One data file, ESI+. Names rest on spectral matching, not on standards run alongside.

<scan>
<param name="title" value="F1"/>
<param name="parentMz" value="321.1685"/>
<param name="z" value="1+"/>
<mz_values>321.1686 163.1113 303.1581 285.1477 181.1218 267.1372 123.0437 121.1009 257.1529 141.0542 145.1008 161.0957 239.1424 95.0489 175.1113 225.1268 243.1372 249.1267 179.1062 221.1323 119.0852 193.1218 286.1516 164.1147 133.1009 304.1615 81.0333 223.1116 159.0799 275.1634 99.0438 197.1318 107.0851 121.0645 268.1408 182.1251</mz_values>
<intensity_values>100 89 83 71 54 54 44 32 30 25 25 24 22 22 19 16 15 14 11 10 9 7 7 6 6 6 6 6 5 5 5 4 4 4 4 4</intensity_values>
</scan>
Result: Likely formula C18H24O5 ([M+H]+, ion C18H25O5+). Estimated probability 0.97. It comes off at 4.5 min.
Peaks:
  81.0333: C5H5O+
  95.0489: C6H7O+
  99.0438: C5H7O2+
  107.0851: C8H11+
  119.0852: C9H11+
  121.0645: C8H9O+
  121.1009: C9H13+
  123.0437: C7H7O2+
  133.1009: C10H13+
  141.0542: C7H9O3+
  145.1008: C11H13+
  159.0799: C11H11O+
  161.0957: C11H13O+
  163.1113: C11H15O+
  175.1113: C12H15O+
  179.1062: C11H15O2+
  181.1218: C11H17O2+
  193.1218: C12H17O2+
  197.1318: C15H17+
  221.1323: C17H17+
  223.1116: C16H15O+ (loss of C2H10O4)
  225.1268: C16H17O+ (loss of C2H8O4)
  239.1424: C17H19O+ (loss of CH6O4)
  243.1372: C16H19O2+ (loss of C2H6O3)
  249.1267: C18H17O+ (loss of H8O4)
  257.1529: C17H21O2+ (loss of CH2O2 + H2O)
  267.1372: C18H19O2+ (loss of 3 H2O)
  275.1634: C17H23O3+ (loss of CH2O2)
  285.1477: C18H21O3+ (loss of 2 H2O)
  303.1581: C18H23O4+ (loss of H2O)
  321.1686: precursor
Chance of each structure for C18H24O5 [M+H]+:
  CC12CCC3C(CCC4(O)C(O)C(=O)C=CC34O)C1CCC2=O 0.04
  Tricycloalternarene L, CC(CCC(=O)O)C1=CCC2(C)OC3=C(CC12)C(=O)CCC3O 0.03
  Tricycloalternarene a, CC(CCC(=O)O)C1=CCC2(C)OC3=C(CC12)C(=O)C(O)CC3 0.03
  none of these 0.90

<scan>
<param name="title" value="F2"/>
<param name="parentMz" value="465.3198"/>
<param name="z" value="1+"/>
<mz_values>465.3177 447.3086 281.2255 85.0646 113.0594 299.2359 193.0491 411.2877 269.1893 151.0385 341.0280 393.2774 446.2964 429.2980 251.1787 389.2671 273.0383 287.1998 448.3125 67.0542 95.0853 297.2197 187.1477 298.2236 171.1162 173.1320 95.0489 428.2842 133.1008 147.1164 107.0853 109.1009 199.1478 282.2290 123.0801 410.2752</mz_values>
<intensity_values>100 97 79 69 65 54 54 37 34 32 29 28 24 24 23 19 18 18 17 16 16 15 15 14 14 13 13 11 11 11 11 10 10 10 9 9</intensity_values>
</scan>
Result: Ion formula C27H45O6+; adduct and structure open. Estimated probability 0.93. It comes off at 4.6 min.
Peaks:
  67.0542: C5H7+
  85.0646: C5H9O+
  95.0489: C6H7O+
  95.0853: C7H11+
  107.0853: C8H11+
  109.1009: C8H13+
  113.0594: C6H9O2+
  123.0801: C8H11O+
  133.1008: C10H13+
  147.1164: C11H15+
  151.0385: C8H7O3+
  171.1162: C13H15+
  173.1320: C13H17+
  187.1477: C14H19+
  193.0491: C10H9O4+
  199.1478: C15H19+
  251.1787: C19H23+
  287.1998: C19H27O2+
  299.2359: C21H31O+
  389.2671: C24H37O4+ (loss of C3H8O2)
  393.2774: C27H37O2+ (loss of H8O4)
  411.2877: C27H39O3+ (loss of 3 H2O)
  429.2980: C27H41O4+ (loss of 2 H2O)
  447.3086: C27H43O5+ (loss of H2O)
  465.3177: precursor

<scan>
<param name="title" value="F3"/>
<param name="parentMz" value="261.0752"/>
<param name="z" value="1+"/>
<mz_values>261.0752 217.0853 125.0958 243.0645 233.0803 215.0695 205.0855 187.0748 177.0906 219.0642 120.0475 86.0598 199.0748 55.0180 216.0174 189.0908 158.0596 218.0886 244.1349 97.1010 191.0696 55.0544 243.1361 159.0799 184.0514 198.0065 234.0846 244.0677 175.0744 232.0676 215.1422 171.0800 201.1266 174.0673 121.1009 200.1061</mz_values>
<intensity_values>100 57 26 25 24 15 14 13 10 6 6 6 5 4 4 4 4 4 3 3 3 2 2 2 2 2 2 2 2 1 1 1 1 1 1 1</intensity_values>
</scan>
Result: Ion formula C14H13O5+; adduct and structure open. Estimated probability 1.00. It comes off at 4.4 min.
Peaks:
  55.0180: C3H3O+
  55.0544: C4H7+
  177.0906: C11H13O2+ (loss of C3O3)
  187.0748: C12H11O2+ (loss of C2H2O3)
  189.0908: C12H13O2+ (loss of C2O3)
  191.0696: C11H11O3+ (loss of C3H2O2)
  199.0748: C13H11O2+ (loss of CH2O3)
  205.0855: C12H13O3+ (loss of C2O2)
  215.0695: C13H11O3+ (loss of CH2O2)
  217.0853: C13H13O3+ (loss of CO2)
  219.0642: C12H11O4+ (loss of C2H2O)
  233.0803: C13H13O4+ (loss of CO)
  243.0645: C14H11O4+ (loss of H2O)
  261.0752: precursor

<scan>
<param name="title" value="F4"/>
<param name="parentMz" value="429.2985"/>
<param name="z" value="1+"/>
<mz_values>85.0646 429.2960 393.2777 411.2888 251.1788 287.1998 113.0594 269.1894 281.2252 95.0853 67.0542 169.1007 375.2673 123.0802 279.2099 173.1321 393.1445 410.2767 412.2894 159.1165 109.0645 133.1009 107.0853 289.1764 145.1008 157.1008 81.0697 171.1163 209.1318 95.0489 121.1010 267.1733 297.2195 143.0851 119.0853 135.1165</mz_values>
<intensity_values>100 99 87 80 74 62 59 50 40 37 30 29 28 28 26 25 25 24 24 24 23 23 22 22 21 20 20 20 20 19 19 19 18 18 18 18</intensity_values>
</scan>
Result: No annotation. It comes off at 4.5 min.

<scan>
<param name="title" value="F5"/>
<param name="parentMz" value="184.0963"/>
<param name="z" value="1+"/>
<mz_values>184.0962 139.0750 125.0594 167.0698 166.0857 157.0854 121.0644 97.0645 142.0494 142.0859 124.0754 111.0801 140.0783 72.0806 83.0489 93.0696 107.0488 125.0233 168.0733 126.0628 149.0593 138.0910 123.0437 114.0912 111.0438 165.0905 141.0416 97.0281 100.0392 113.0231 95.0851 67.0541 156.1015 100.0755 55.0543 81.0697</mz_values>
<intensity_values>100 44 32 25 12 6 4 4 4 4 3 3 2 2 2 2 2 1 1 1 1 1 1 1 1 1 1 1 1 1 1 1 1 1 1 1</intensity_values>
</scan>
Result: Likely formula C9H13NO3 ([M+H]+, ion C9H14NO3+). Estimated probability 0.93. It comes off at 4.5 min.
Peaks:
  72.0806: C4H10N+
  83.0489: C5H7O+
  93.0696: C7H9+ (loss of C2H5NO3)
  97.0645: C6H9O+ (loss of C3H5NO2)
  111.0801: C7H11O+ (loss of C2H3NO2)
  121.0644: C8H9O+ (loss of CH5NO2)
  124.0754: C7H10NO+ (loss of C2H4O2)
  125.0594: C7H9O2+ (loss of C2H5NO)
  139.0750: C8H11O2+ (loss of CH3NO)
  142.0494: C6H8NO3+ (loss of C3H6)
  142.0859: C7H12NO2+ (loss of C2H2O)
  157.0854: C8H13O3+ (loss of HCN)
  166.0857: C9H12NO2+ (loss of H2O)
  167.0698: C9H11O3+ (loss of NH3)
  184.0962: precursor
Chance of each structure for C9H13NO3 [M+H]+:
  3-Aipta, CC(=O)C1=C(O)C(C(C)C)NC1=O 0.15
  none of these 0.85

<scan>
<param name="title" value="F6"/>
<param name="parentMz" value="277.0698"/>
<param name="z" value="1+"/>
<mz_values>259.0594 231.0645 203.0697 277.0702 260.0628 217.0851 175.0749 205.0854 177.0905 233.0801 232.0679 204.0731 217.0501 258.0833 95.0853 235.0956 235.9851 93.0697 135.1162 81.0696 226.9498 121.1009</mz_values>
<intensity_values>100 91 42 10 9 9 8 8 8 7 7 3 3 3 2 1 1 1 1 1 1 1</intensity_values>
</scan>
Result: Likely formula C14H12O6 ([M+H]+, ion C14H13O6+). Estimated probability 0.93. It comes off at 4.5 min.
Peaks:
  175.0749: C11H11O2+
  177.0905: C11H13O2+ (loss of C3O4)
  203.0697: C12H11O3+ (loss of C2H2O3)
  205.0854: C12H13O3+ (loss of C2O3)
  231.0645: C13H11O4+ (loss of CH2O2)
  233.0801: C13H13O4+ (loss of CO2)
  259.0594: C14H11O5+ (loss of H2O)
  277.0702: precursor

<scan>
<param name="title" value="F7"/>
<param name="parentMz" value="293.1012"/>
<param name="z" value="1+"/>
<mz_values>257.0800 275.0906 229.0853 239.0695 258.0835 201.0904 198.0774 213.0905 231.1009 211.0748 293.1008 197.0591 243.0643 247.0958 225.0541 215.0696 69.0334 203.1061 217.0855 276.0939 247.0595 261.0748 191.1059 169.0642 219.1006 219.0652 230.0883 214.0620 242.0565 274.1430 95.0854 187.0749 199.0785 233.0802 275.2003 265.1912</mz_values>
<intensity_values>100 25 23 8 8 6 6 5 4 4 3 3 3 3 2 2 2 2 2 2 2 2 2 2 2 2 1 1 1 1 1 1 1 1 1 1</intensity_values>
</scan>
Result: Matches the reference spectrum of Altenuene. Formula C15H16O6, ion [M+H]+, structure COc1cc(O)c2c(c1)C1=CC(O)C(O)CC1(C)OC2=O. Compound class: Benzopyrans. It comes off at 4.5 min.
Peaks:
  169.0642: C12H9O+
  187.0749: C12H11O2+
  191.1059: C12H15O2+
  197.0591: C13H9O2+ (loss of C2H8O4)
  201.0904: C13H13O2+ (loss of C2H4O4)
  203.1061: C13H15O2+ (loss of C2H2O4)
  211.0748: C14H11O2+ (loss of CH6O4)
  213.0905: C14H13O2+ (loss of CH4O4)
  215.0696: C13H11O3+ (loss of C2H6O3)
  219.1006: C13H15O3+ (loss of C2H2O3)
  225.0541: C14H9O3+ (loss of CH8O3)
  229.0853: C14H13O3+ (loss of CH2O2 + H2O)
  231.1009: C14H15O3+ (loss of CH2O3)
  239.0695: C15H11O3+ (loss of 3 H2O)
  247.0958: C14H15O4+ (loss of CH2O2)
  257.0800: C15H13O4+ (loss of 2 H2O)
  275.0906: C15H15O5+ (loss of H2O)
  293.1008: precursor

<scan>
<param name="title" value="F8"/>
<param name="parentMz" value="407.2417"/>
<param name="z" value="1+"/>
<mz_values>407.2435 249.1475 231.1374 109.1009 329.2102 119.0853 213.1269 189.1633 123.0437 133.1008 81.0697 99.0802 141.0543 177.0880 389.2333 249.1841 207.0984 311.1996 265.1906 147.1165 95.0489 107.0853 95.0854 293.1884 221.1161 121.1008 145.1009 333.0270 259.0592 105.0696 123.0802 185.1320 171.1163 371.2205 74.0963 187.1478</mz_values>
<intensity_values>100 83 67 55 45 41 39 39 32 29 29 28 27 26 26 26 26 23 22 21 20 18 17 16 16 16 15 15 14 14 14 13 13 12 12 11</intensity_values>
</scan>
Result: Likely formula C23H34O6 ([M+H]+, ion C23H35O6+). Estimated probability 0.80. It comes off at 4.6 min.
Peaks:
  81.0697: C6H9+
  95.0489: C6H7O+
  95.0854: C7H11+
  99.0802: C6H11O+
  105.0696: C8H9+
  107.0853: C8H11+
  109.1009: C8H13+
  119.0853: C9H11+
  121.1008: C9H13+
  123.0437: C7H7O2+
  123.0802: C8H11O+
  133.1008: C10H13+
  141.0543: C7H9O3+
  145.1009: C11H13+
  147.1165: C11H15+
  171.1163: C13H15+
  185.1320: C14H17+
  187.1478: C14H19+
  189.1633: C14H21+
  213.1269: C15H17O+
  221.1161: C13H17O3+
  231.1374: C15H19O2+
  249.1475: C15H21O3+
  249.1841: C16H25O2+
  293.1884: C21H25O+
  311.1996: C21H27O2+ (loss of C2H8O4)
  329.2102: C21H29O3+ (loss of C2H6O3)
  371.2205: C23H31O4+ (loss of 2 H2O)
  407.2435: precursor

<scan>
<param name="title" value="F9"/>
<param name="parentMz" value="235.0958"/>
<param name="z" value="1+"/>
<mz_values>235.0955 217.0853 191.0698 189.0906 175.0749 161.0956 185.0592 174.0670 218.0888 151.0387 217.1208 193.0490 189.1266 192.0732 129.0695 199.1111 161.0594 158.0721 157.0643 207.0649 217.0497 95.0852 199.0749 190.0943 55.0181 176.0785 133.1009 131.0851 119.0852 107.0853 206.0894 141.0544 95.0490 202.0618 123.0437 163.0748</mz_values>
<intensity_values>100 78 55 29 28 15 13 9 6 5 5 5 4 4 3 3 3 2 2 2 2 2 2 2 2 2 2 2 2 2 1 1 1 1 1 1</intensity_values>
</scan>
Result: Likely formula C13H14O4 ([M+H]+, ion C13H15O4+). Estimated probability 0.83. It comes off at 4.5 min.
Peaks:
  151.0387: C8H7O3+ (loss of C5H8O)
  161.0956: C11H13O+ (loss of C2H2O3)
  174.0670: C11H10O2+•
  175.0749: C11H11O2+ (loss of C2H4O2)
  185.0592: C12H9O2+ (loss of CH6O2)
  189.0906: C12H13O2+ (loss of CH2O2)
  191.0698: C11H11O3+ (loss of C2H4O)
  193.0490: C10H9O4+ (loss of C3H6)
  217.0853: C13H13O3+ (loss of H2O)
  235.0955: precursor

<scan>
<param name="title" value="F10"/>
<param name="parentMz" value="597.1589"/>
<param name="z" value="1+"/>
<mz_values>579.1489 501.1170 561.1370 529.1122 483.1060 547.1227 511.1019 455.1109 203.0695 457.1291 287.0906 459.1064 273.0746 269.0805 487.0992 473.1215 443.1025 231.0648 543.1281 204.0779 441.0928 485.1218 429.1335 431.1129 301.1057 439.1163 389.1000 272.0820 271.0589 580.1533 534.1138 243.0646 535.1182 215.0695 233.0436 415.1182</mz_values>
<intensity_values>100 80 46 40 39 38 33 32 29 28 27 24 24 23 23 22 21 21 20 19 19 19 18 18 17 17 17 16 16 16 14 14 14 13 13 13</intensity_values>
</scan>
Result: Likely formula C30H28O13 ([M+H]+, ion C30H29O13+). Estimated probability 0.96. It comes off at 4.4 min.
Peaks:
  203.0695: C12H11O3+
  204.0779: C12H12O3+•
  215.0695: C13H11O3+
  231.0648: C13H11O4+
  233.0436: C12H9O5+
  243.0646: C14H11O4+
  269.0805: C16H13O4+
  271.0589: C15H11O5+
  272.0820: C19H12O2+•
  273.0746: C15H13O5+
  287.0906: C16H15O5+
  301.1057: C17H17O5+
  389.1000: C23H17O6+
  429.1335: C26H21O6+
  439.1163: C27H19O6+
  455.1109: C27H19O7+
  459.1064: C26H19O8+
  473.1215: C27H21O8+
  483.1060: C28H19O8+
  485.1218: C28H21O8+
  501.1170: C28H21O9+ (loss of C2H8O4)
  511.1019: C29H19O9+ (loss of CH10O4)
  529.1122: C29H21O10+ (loss of CH8O3)
  534.1138: C28H22O11+•
  543.1281: C30H23O10+ (loss of 3 H2O)
  547.1227: C29H23O11+ (loss of CH6O2)
  561.1370: C30H25O11+ (loss of 2 H2O)
  579.1489: C30H27O12+ (loss of H2O)

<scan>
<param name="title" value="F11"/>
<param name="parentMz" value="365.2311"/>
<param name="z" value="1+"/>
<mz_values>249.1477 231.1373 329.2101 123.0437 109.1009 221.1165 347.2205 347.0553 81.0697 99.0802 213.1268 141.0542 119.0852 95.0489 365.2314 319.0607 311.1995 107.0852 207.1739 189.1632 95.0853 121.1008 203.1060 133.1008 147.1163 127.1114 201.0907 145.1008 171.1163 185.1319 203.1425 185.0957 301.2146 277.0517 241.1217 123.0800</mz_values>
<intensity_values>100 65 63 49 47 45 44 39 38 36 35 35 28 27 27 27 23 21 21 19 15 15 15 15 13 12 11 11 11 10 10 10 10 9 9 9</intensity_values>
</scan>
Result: Ion formula C21H33O5+; adduct and structure open. Estimated probability 1.00. It comes off at 4.4 min.
Peaks:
  81.0697: C6H9+
  95.0489: C6H7O+
  95.0853: C7H11+
  99.0802: C6H11O+
  107.0852: C8H11+
  109.1009: C8H13+
  119.0852: C9H11+
  121.1008: C9H13+
  123.0437: C7H7O2+
  123.0800: C8H11O+
  127.1114: C8H15O+
  133.1008: C10H13+
  141.0542: C7H9O3+
  145.1008: C11H13+
  147.1163: C11H15+
  171.1163: C13H15+
  185.0957: C13H13O+
  185.1319: C14H17+
  189.1632: C14H21+
  203.1060: C13H15O2+
  203.1425: C14H19O+
  207.1739: C14H23O+
  221.1165: C13H17O3+
  231.1373: C15H19O2+
  249.1477: C15H21O3+
  301.2146: C20H29O2+ (loss of CH2O2 + H2O)
  311.1995: C21H27O2+ (loss of 3 H2O)
  329.2101: C21H29O3+ (loss of 2 H2O)
  347.2205: C21H31O4+ (loss of H2O)
  365.2314: precursor

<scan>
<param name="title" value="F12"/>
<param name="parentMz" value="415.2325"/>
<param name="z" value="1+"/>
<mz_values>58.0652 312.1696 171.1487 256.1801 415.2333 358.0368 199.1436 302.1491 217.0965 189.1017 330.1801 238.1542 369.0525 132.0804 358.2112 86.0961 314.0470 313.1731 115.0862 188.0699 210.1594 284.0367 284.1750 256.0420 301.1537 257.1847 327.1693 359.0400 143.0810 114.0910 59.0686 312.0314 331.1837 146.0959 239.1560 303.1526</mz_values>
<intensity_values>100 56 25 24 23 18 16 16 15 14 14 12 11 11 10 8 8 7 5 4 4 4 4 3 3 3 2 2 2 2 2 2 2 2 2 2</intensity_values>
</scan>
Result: C22H30N4O4, [M+H]+: Tentoxin or an isomer (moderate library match). C1(=Cc2ccccc2)C(=O)NCC(=O)N(C)C(C)C(=O)NC(CC(C)C)C(=O)N1C. It comes off at 4.6 min.
Peaks:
  58.0652: C3H8N+
  86.0961: C5H12N+
  114.0910: C6H12NO+
  115.0862: C5H11N2O+
  132.0804: C9H10N+
  143.0810: C6H11N2O2+
  146.0959: C10H12N+
  171.1487: C9H19N2O+
  188.0699: C11H10NO2+
  189.1017: C11H13N2O+
  199.1436: C10H19N2O2+
  210.1594: C11H20N3O+
  217.0965: C12H13N2O2+
  238.1542: C12H20N3O2+
  256.1801: C16H22N3+
  284.1750: C17H22N3O+
  301.1537: C17H21N2O3+
  302.1491: C16H20N3O3+
  312.1696: C18H22N3O2+
  327.1693: C19H23N2O3+ (loss of C3H8N2O)
  330.1801: C18H24N3O3+ (loss of C4H7NO)
  358.2112: C20H28N3O3+ (loss of C2H3NO)
  415.2333: precursor

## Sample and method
Organism: Alternaria
Instrument: Q Exactive
Extract: ethyl acetate
Material: fungal culture extract
Time: 3 weeks
Method: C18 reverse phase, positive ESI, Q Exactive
Project: Chemical and Genetic Fungal Diversity
